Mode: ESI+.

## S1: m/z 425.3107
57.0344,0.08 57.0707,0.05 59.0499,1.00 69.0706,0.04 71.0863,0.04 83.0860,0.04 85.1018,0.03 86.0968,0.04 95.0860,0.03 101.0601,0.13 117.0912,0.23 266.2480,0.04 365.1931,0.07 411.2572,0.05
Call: [M+H]+ of C21H44O8: PPG (7), CC(O)COC(C)COC(C)COC(C)COC(C)COC(C)COC(C)CO, or an isomer much like it. Class: Organooxygen compounds. (p = 0.91). Retention 47.5 min.
Ranked candidates for C21H44O8 [M+H]+: PPG (7), CC(O)COC(C)COC(C)COC(C)COC(C)COC(C)COC(C)CO (47%); not listed (53%)

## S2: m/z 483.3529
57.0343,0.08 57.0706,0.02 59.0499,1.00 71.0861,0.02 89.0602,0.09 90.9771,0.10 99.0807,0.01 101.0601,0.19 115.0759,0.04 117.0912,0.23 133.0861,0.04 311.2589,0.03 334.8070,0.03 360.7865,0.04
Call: Fragments: 117.0912 C6H13O2+, 101.0601 C5H9O2+, 59.0499 C3H7O+. [M+H]+ of C24H50O9: PPG (8), CC(O)COC(C)COC(C)COC(C)COC(C)COC(C)COC(C)COC(C)CO, or an isomer much like it. Class: Organooxygen compounds. (p = 0.94). Retention 47.5 min.
Ranked candidates for C24H50O9 [M+H]+: PPG (8), CC(O)COC(C)COC(C)COC(C)COC(C)COC(C)COC(C)COC(C)CO (43%); not listed (57%)

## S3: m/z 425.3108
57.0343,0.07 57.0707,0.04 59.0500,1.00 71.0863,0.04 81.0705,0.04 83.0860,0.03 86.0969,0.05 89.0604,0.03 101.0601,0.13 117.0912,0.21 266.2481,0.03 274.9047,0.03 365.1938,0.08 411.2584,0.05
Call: [M+H]+ of C21H44O8: PPG (7), CC(O)COC(C)COC(C)COC(C)COC(C)COC(C)COC(C)CO, or an isomer much like it. Class: Organooxygen compounds. (p = 0.91). Retention 47.6 min.
Ranked candidates for C21H44O8 [M+H]+: PPG (7), CC(O)COC(C)COC(C)COC(C)COC(C)COC(C)COC(C)CO (47%); not listed (53%)

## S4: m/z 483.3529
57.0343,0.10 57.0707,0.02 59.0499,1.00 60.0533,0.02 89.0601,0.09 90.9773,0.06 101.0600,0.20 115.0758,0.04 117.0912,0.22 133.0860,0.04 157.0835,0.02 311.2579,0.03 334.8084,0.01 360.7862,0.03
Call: Main product ions: 117.0912 C6H13O2+, 59.0499 C3H7O+. [M+H]+ of C24H50O9: PPG (8), CC(O)COC(C)COC(C)COC(C)COC(C)COC(C)COC(C)COC(C)CO, or an isomer much like it. Class: Organooxygen compounds. (p = 0.94). Retention 47.6 min.
Ranked candidates for C24H50O9 [M+H]+: PPG (8), CC(O)COC(C)COC(C)COC(C)COC(C)COC(C)COC(C)COC(C)CO (44%); not listed (56%)

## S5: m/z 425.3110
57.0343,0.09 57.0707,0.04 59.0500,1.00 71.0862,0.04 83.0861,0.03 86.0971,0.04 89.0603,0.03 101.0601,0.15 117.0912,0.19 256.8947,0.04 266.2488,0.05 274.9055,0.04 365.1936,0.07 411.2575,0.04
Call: Fragments: 117.0912 C6H13O2+, 101.0601 C5H9O2+, 59.0500 C3H7O+, 57.0343 C3H5O+. [M+H]+ of C21H44O8: PPG (7), CC(O)COC(C)COC(C)COC(C)COC(C)COC(C)COC(C)CO, or an isomer much like it. Class: Organooxygen compounds. (p = 0.92). Retention 47.7 min.
Ranked candidates for C21H44O8 [M+H]+: PPG (7), CC(O)COC(C)COC(C)COC(C)COC(C)COC(C)COC(C)CO (47%); not listed (53%)

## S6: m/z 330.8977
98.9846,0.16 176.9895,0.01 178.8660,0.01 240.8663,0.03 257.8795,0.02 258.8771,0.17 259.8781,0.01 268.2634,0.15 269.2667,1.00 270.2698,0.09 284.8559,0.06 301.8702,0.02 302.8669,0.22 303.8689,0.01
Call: Unknown. Retention 47.8 min.

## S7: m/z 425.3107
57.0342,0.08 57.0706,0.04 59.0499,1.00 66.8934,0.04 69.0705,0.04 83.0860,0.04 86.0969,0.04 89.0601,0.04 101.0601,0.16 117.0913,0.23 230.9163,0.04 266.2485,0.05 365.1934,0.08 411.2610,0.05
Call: [M+H]+ of C21H44O8: PPG (7), CC(O)COC(C)COC(C)COC(C)COC(C)COC(C)COC(C)CO, or an isomer much like it. Class: Organooxygen compounds. (p = 0.91). Retention 47.9 min.
Ranked candidates for C21H44O8 [M+H]+: PPG (7), CC(O)COC(C)COC(C)COC(C)COC(C)COC(C)COC(C)CO (47%); not listed (53%)

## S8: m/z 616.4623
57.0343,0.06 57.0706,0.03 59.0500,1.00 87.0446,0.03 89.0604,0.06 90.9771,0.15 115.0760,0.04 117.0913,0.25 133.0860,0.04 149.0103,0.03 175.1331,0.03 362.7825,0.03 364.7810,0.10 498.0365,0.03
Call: Assigned ions: 133.0860 C6H13O3+, 117.0913 C6H13O2+, 89.0604 C4H9O2+, 59.0500 C3H7O+, 57.0343 C3H5O+. [M+NH4]+ of C30H62O11: PPG (10), CC(O)COC(C)COC(C)COC(C)COC(C)COC(C)COC(C)COC(C)COC(C)COC(C)CO, or an isomer much like it. Class: Organooxygen compounds. (p = 0.94). Retention 47.9 min.
Ranked candidates for C30H62O11 [M+NH4]+: PPG (10), CC(O)COC(C)COC(C)COC(C)COC(C)COC(C)COC(C)COC(C)COC(C)COC(C)CO (39%); CC(O)COC(C)COC(C)COC(C)COC(C)COCC(C)OCC(C)OCC(C)OCC(C)OCC(C)O (6%); not listed (55%)

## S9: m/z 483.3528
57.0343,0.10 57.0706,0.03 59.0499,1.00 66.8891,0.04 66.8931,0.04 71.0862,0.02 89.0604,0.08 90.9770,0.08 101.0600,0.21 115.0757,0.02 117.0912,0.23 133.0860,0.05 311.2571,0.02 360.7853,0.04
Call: Fragments: 117.0912 C6H13O2+, 101.0600 C5H9O2+, 59.0499 C3H7O+. [M+H]+ of C24H50O9: PPG (8), CC(O)COC(C)COC(C)COC(C)COC(C)COC(C)COC(C)COC(C)CO, or an isomer much like it. Class: Organooxygen compounds. (p = 0.94). Retention 48.1 min.
Ranked candidates for C24H50O9 [M+H]+: PPG (8), CC(O)COC(C)COC(C)COC(C)COC(C)COC(C)COC(C)COC(C)CO (43%); not listed (57%)

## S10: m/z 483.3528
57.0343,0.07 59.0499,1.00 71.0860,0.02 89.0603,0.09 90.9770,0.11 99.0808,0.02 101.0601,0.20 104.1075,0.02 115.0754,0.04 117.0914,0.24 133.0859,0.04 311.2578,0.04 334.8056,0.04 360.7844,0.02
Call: [M+H]+ of C24H50O9: PPG (8), CC(O)COC(C)COC(C)COC(C)COC(C)COC(C)COC(C)COC(C)CO, or an isomer much like it. Class: Organooxygen compounds. (p = 0.94). Retention 48.2 min.
Ranked candidates for C24H50O9 [M+H]+: PPG (8), CC(O)COC(C)COC(C)COC(C)COC(C)COC(C)COC(C)COC(C)CO (43%); not listed (57%)

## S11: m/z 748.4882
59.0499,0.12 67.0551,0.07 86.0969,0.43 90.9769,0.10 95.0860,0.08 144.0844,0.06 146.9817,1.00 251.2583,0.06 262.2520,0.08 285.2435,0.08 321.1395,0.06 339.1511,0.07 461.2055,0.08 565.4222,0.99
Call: Likely formula C40H72NO8P ([M+Na]+, ion C40H72NNaO8P+). Class: Glycerophospholipids. (p = 0.98). Retention 48.3 min.

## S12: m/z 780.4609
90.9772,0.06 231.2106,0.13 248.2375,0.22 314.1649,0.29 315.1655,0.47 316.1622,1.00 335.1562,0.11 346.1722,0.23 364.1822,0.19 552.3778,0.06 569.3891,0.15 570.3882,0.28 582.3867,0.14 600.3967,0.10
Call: Not annotated. Retention 48.3 min.

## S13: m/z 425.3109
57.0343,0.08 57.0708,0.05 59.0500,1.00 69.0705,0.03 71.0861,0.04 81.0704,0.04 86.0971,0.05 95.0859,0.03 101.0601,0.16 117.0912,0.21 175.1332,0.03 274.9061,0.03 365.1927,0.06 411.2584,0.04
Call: Fragment formulas: 117.0912 C6H13O2+, 101.0601 C5H9O2+, 59.0500 C3H7O+. [M+H]+ of C21H44O8: PPG (7), CC(O)COC(C)COC(C)COC(C)COC(C)COC(C)COC(C)CO, or an isomer much like it. Class: Organooxygen compounds. (p = 0.92). Retention 48.4 min.
Ranked candidates for C21H44O8 [M+H]+: PPG (7), CC(O)COC(C)COC(C)COC(C)COC(C)COC(C)COC(C)CO (48%); not listed (52%)

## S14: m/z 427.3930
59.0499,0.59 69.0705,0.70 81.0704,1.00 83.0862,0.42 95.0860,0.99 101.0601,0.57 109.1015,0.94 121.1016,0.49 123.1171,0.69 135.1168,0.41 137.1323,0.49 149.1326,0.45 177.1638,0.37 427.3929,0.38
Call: Fragment formulas: 123.1171 C9H15+, 109.1015 C8H13+, 95.0860 C7H11+, 81.0704 C6H9+, 69.0705 C5H9+, 59.0499 C3H7O+. Likely formula C30H50O ([M+H]+, ion C30H51O+). Class: Prenol lipids. (p = 0.92). Retention 48.4 min.
Ranked candidates for C30H50O [M+H]+: Friedelin, CC1C(=O)CCC2C1(C)CCC1C2(C)CCC2(C)C3CC(C)(C)CCC3(C)CCC12C (48%); Germanicol, CC1(C)C=C2C3CCC4C5(C)CCC(O)C(C)(C)C5CCC4(C)C3(C)CCC2(C)CC1 (8%); CC1C(=O)CCC2C1(C)CCC1(C)C3(C)CCC4(C)CCC(C)(C)CC4C3CCC21C (5%); CC1CC(C)(C)CC2C1CCC1(C)C3CCC4(C)C(C)C(=O)CCC4C3(C)CCC21C (3%); not listed (36%)

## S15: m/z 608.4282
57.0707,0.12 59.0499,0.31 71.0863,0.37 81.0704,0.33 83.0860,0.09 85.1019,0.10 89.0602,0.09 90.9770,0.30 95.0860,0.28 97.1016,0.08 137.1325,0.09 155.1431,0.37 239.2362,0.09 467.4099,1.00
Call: Fragment formulas: 467.4099 C29H55O4+, 155.1431 C10H19O+, 95.0860 C7H11+, 81.0704 C6H9+, 71.0863 C5H11+, 59.0499 C3H7O+. [M+H]+ of PE 26:0, C31H62NO8P (rule-based lipid annotation). Sum composition; the individual chains are not resolved. Retention 48.4 min.

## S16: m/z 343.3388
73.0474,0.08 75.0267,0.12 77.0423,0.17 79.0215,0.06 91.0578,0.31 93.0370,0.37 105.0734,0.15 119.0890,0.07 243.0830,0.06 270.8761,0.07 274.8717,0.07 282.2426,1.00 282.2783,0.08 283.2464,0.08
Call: No confident match or formula. Retention 48.5 min.

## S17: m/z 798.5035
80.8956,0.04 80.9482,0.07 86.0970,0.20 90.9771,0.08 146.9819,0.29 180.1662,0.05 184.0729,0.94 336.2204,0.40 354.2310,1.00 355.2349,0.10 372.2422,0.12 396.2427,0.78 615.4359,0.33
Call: The ion is C44H74NNaO8P+. Class: Glycerophospholipids. This ion alone may not settle the call. (p = 0.95). Retention 48.5 min.

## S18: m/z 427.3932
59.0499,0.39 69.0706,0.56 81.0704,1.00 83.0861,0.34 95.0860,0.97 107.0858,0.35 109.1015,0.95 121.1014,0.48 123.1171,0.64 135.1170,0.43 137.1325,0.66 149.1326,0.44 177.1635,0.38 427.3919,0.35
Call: Likely formula C30H50O ([M+H]+, ion C30H51O+). Class: Prenol lipids. (p = 0.93). Retention 48.5 min.
Ranked candidates for C30H50O [M+H]+: Friedelin, CC1C(=O)CCC2C1(C)CCC1C2(C)CCC2(C)C3CC(C)(C)CCC3(C)CCC12C (48%); Germanicol, CC1(C)C=C2C3CCC4C5(C)CCC(O)C(C)(C)C5CCC4(C)C3(C)CCC2(C)CC1 (8%); CC1C(=O)CCC2C1(C)CCC1(C)C3(C)CCC4(C)CCC(C)(C)CC4C3CCC21C (5%); CC1CC(C)(C)CC2C1CCC1(C)C3CCC4(C)C(C)C(=O)CCC4C3(C)CCC21C (3%); not listed (36%)

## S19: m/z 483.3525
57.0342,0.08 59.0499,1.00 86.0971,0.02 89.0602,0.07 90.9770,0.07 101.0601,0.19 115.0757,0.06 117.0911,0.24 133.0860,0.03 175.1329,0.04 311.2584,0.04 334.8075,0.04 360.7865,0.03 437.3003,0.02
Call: Fragment formulas: 117.0911 C6H13O2+, 115.0757 C6H11O2+, 101.0601 C5H9O2+, 89.0602 C4H9O2+, 59.0499 C3H7O+, 57.0342 C3H5O+. [M+H]+ of C24H50O9: PPG (8), CC(O)COC(C)COC(C)COC(C)COC(C)COC(C)COC(C)COC(C)CO, or an isomer much like it. Class: Organooxygen compounds. (p = 0.94). Retention 48.5 min.
Ranked candidates for C24H50O9 [M+H]+: PPG (8), CC(O)COC(C)COC(C)COC(C)COC(C)COC(C)COC(C)COC(C)CO (43%); not listed (57%)

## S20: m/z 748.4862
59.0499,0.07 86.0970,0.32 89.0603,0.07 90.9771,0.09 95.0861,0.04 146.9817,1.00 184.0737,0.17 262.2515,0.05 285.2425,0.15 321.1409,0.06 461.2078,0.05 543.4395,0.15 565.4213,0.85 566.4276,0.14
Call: Likely formula C40H72NO8P ([M+Na]+, ion C40H72NNaO8P+). Class: Glycerophospholipids. (p = 0.98). Retention 48.5 min.

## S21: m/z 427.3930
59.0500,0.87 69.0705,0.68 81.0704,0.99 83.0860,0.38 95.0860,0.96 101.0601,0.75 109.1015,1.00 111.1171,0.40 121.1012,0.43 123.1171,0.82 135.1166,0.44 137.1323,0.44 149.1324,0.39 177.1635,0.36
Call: Main product ions: 109.1015 C8H13+, 95.0860 C7H11+, 81.0704 C6H9+, 59.0500 C3H7O+. Precursor ion composition C30H51O+; no structure assigned. Retention 48.6 min.

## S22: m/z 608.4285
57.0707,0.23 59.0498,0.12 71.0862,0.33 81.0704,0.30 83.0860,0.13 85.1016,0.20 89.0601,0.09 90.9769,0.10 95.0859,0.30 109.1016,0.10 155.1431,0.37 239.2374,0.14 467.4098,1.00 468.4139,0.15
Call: Fragment formulas: 467.4098 C29H55O4+, 155.1431 C10H19O+, 95.0859 C7H11+, 81.0704 C6H9+, 71.0862 C5H11+, 57.0707 C4H9+. PE 26:0, C31H62NO8P, [M+H]+; phosphatidylethanolamine by its class-specific fragments. Retention 48.6 min.

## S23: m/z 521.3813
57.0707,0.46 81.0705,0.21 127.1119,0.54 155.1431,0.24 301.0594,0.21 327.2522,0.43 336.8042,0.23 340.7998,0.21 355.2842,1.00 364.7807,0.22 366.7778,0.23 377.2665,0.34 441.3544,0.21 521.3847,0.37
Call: Peaks explained: 355.2842 C21H39O4+, 127.1119 C8H15O+. Likely formula C29H54O6 ([M+Na]+, ion C29H54NaO6+). Class: Glycerolipids. (p = 0.92). Retention 48.6 min.

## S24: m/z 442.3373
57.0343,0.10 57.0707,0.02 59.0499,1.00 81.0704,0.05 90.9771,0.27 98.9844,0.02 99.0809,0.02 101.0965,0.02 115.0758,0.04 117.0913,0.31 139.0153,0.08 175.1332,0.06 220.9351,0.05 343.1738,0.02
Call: Fragment formulas: 117.0913 C6H13O2+, 59.0499 C3H7O+, 57.0343 C3H5O+. [M+NH4]+ of C21H44O8: PPG (7), CC(O)COC(C)COC(C)COC(C)COC(C)COC(C)COC(C)CO, or an isomer much like it. Class: Organooxygen compounds. (p = 0.92). Retention 48.6 min.
Ranked candidates for C21H44O8 [M+NH4]+: PPG (7), CC(O)COC(C)COC(C)COC(C)COC(C)COC(C)COC(C)CO (34%); CC(O)COCC(C)OCC(C)OCC(C)OCC(C)OCC(C)OCC(C)O (6%); not listed (60%)

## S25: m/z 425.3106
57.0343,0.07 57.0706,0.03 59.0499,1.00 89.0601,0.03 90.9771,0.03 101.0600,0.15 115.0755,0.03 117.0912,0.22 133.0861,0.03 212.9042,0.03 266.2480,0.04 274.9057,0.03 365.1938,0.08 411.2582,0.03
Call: [M+H]+ of C21H44O8: PPG (7), CC(O)COC(C)COC(C)COC(C)COC(C)COC(C)COC(C)CO, or an isomer much like it. Class: Organooxygen compounds. (p = 0.92). Retention 48.7 min.
Ranked candidates for C21H44O8 [M+H]+: PPG (7), CC(O)COC(C)COC(C)COC(C)COC(C)COC(C)COC(C)CO (48%); not listed (52%)

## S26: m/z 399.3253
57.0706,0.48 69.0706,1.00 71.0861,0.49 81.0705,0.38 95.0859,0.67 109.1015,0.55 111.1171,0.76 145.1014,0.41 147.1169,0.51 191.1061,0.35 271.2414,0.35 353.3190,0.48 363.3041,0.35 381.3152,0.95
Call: Ion formula probably C27H43O2+. (p = 0.81). Retention 48.7 min.

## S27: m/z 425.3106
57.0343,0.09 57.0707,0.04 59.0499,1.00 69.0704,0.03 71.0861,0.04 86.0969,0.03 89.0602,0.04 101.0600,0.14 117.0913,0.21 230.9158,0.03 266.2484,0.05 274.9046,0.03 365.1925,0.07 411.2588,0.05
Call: [M+H]+ of C21H44O8: PPG (7), CC(O)COC(C)COC(C)COC(C)COC(C)COC(C)COC(C)CO, or an isomer much like it. Class: Organooxygen compounds. (p = 0.92). Retention 48.8 min.
Ranked candidates for C21H44O8 [M+H]+: PPG (7), CC(O)COC(C)COC(C)COC(C)COC(C)COC(C)COC(C)CO (48%); not listed (52%)

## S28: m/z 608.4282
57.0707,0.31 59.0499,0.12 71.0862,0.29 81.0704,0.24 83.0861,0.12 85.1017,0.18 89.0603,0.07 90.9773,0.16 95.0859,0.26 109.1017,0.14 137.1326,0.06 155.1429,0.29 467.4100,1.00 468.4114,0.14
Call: PE 26:0, C31H62NO8P, [M+H]+; phosphatidylethanolamine by its class-specific fragments. Retention 48.8 min.

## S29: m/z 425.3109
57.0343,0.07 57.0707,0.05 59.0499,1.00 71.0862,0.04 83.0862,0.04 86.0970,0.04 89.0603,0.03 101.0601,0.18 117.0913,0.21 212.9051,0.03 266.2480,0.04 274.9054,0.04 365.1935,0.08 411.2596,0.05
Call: [M+H]+ of C21H44O8: PPG (7), CC(O)COC(C)COC(C)COC(C)COC(C)COC(C)COC(C)CO, or an isomer much like it. Class: Organooxygen compounds. (p = 0.92). Retention 48.9 min.
Ranked candidates for C21H44O8 [M+H]+: PPG (7), CC(O)COC(C)COC(C)COC(C)COC(C)COC(C)COC(C)CO (48%); not listed (52%)

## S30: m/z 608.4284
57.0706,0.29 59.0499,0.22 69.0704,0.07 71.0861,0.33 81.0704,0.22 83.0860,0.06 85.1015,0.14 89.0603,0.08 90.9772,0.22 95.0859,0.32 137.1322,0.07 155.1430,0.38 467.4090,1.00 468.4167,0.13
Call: Lipid: PE 26:0 (C31H62NO8P, [M+H]+). Retention 49.0 min.

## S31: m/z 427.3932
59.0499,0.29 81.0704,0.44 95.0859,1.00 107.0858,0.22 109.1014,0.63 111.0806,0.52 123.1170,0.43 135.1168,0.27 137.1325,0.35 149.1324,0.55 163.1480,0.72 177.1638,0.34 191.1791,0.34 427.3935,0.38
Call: Assigned ions: 163.1480 C12H19+, 149.1324 C11H17+, 111.0806 C7H11O+, 109.1014 C8H13+, 95.0859 C7H11+, 81.0704 C6H9+. Likely formula C30H50O ([M+H]+, ion C30H51O+). Class: Prenol lipids. (p = 0.93). Retention 49.0 min.
Ranked candidates for C30H50O [M+H]+: Friedelin, CC1C(=O)CCC2C1(C)CCC1C2(C)CCC2(C)C3CC(C)(C)CCC3(C)CCC12C (48%); Germanicol, CC1(C)C=C2C3CCC4C5(C)CCC(O)C(C)(C)C5CCC4(C)C3(C)CCC2(C)CC1 (8%); CC1C(=O)CCC2C1(C)CCC1(C)C3(C)CCC4(C)CCC(C)(C)CC4C3CCC21C (5%); CC1CC(C)(C)CC2C1CCC1(C)C3CCC4(C)C(C)C(=O)CCC4C3(C)CCC21C (3%); not listed (36%)

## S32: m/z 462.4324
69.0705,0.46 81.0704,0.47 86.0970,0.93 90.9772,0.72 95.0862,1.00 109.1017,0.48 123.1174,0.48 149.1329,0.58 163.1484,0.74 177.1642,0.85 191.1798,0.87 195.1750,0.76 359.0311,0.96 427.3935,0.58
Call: Fragment formulas: 195.1750 C13H23O+, 191.1798 C14H23+, 177.1642 C13H21+, 163.1484 C12H19+, 149.1329 C11H17+, 95.0862 C7H11+. The ion is C30H56NO2+. (p = 0.95). Retention 49.1 min.

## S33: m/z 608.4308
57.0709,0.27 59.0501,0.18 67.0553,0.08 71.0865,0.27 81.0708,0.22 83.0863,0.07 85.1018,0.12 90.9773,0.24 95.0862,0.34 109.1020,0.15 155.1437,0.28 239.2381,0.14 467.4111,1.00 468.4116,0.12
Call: Main product ions: 467.4111 C29H55O4+, 155.1437 C10H19O+, 95.0862 C7H11+. Fragments are those of a phosphatidylethanolamine. Mass fits PE 26:0, C31H62NO8P, as [M+H]+. Retention 49.1 min.

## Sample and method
Sample origin: Bathymodiolus childressi
MS platform: Q Exactive
Preparation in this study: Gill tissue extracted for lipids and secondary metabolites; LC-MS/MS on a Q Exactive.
Material: gill tissue
Project: Bathymodiolus comp
Tags: metabolomics
